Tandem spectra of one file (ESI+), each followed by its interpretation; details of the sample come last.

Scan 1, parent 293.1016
121.0282 37 C7H5O2+
198.0761 26
229.0855 23 C14H13O3+
233.0802 13 C13H13O4+
251.1274 25
257.0803 100 C15H13O4+
258.0837 7
274.0787 20
275.0910 42 C15H15O5+
293.1035 9 precursor
Best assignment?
Likely formula C15H16O6 ([M+H]+, ion C15H17O6+). Eluted at 4.3 min.
Ranked candidates for C15H16O6 [M+H]+: Altenuene, COc1cc(O)c2c(c1)C1=CC(O)C(O)CC1(C)OC2=O 0.16; something else 0.84

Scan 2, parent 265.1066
83.0490 24 C5H7O+
135.0438 10 C8H7O2+
139.0388 100 C7H7O3+
159.0803 7 C11H11O+
188.0827 7
191.1063 11 C12H15O2+
203.1063 85 C13H15O2+
219.1011 10 C13H15O3+
247.0960 44 C14H15O4+
265.1066 86 precursor
What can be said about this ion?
The ion is C14H17O5+. Eluted at 4.3 min.

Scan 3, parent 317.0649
217.0854 4
230.0568 6
255.0647 6 C15H11O4+
258.0518 4
258.0880 4
273.0752 100 C15H13O5+
274.0786 9
285.0749 32
299.0543 3
303.0855 15
Annotation?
The ion is C16H13O7+. Eluted at 4.4 min.

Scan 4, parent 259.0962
109.0282 8 C6H5O2+
137.0594 4 C8H9O2+
177.0542 6 C10H9O3+
181.0643 3 C13H9O+
199.0749 3 C13H11O2+
213.0906 19 C14H13O2+
227.0698 4 C14H11O3+
231.1010 3 C14H15O3+
241.0854 15 C15H13O3+
259.0959 100 precursor
Identity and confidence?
The ion is C15H15O4+. Eluted at 4.4 min.

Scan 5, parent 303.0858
113.0595 2
213.0907 2
229.0854 12 C14H13O3+
241.0854 3 C15H13O3+
257.0802 9 C15H13O4+
259.0959 6 C15H15O4+
273.0752 4 C15H13O5+
285.0750 54 C16H13O5+
286.0785 6
303.0856 100 precursor
Best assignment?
The ion is C16H15O6+. Eluted at 4.4 min.

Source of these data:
Organism or sample type: Alternaria
MS platform: Q Exactive
Preparation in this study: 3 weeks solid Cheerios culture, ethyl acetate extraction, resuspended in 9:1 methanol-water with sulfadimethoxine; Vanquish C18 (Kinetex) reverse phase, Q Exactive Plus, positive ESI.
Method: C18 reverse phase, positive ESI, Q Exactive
Extract: ethyl acetate
Time: 3 weeks
Material: fungal culture extract
Dataset: Chemical and Genetic Fungal Diversity
